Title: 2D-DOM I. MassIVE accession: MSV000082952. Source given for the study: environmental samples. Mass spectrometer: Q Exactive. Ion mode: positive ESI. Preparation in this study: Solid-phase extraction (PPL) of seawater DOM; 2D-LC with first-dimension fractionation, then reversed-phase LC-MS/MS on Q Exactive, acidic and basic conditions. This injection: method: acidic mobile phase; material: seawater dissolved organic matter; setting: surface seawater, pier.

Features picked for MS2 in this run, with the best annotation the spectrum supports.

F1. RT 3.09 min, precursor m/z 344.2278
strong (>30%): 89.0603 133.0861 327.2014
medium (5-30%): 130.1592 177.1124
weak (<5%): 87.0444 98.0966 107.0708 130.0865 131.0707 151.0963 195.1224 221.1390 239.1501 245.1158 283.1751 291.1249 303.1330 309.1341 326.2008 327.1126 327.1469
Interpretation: Best structure, with high confidence: heptaethylene glycol, OCCOCCOCCOCCOCCOCCOCCO (C14H30O8, [M+NH4]+). Likely class: Organooxygen compounds.
Peak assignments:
- 327.2014 C14H31O8+
- 239.1501 C10H23O6+ from *OCCOCCOCCOCCOCCO
- 177.1124 C8H17O4+ from *CCOCCOCCOCCO
- 133.0861 C6H13O3+ from *CCOCCOCCO
- 89.0603 C4H9O2+ from *CCOCCO
- 87.0444 C4H7O2+
Structure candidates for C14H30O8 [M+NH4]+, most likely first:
- heptaethylene glycol, OCCOCCOCCOCCOCCOCCOCCO 95%
- other 5%

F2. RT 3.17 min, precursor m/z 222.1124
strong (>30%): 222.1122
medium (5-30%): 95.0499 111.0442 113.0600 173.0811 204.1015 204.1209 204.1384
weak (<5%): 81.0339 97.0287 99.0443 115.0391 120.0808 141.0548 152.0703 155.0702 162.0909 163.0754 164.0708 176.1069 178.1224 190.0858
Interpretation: Composition C12H16NO3+; not identified further.
Peak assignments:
- 222.1122 C12H16NO3+ precursor
- 204.1015 C12H14NO2+
- 190.0858 C11H12NO2+
- 178.1224 C11H16NO+
- 176.1069 C11H14NO+
- 164.0708 C9H10NO2+
- 163.0754 C10H11O2+
- 162.0909 C10H12NO+
- 155.0702 C8H11O3+
- 152.0703 C8H10NO2+
- 141.0548 C7H9O3+
- 120.0808 C8H10N+
- 115.0391 C5H7O3+
- 113.0600 C6H9O2+
- 111.0442 C6H7O2+
- 99.0443 C5H7O2+
- 97.0287 C5H5O2+
- 95.0499 C6H7O+
- 81.0339 C5H5O+

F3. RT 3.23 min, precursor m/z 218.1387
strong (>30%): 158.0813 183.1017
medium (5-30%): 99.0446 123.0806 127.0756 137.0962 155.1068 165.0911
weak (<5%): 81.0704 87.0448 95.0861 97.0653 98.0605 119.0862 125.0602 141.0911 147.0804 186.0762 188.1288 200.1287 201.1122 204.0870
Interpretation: Composition C10H20NO4+; not identified further.
Peak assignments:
- 183.1017 C10H15O3+
- 165.0911 C10H13O2+
- 158.0813 C7H12NO3+
- 155.1068 C9H15O2+
- 141.0911 C8H13O2+
- 137.0962 C9H13O+
- 127.0756 C7H11O2+
- 125.0602 C7H9O2+
- 123.0806 C8H11O+
- 99.0446 C5H7O2+
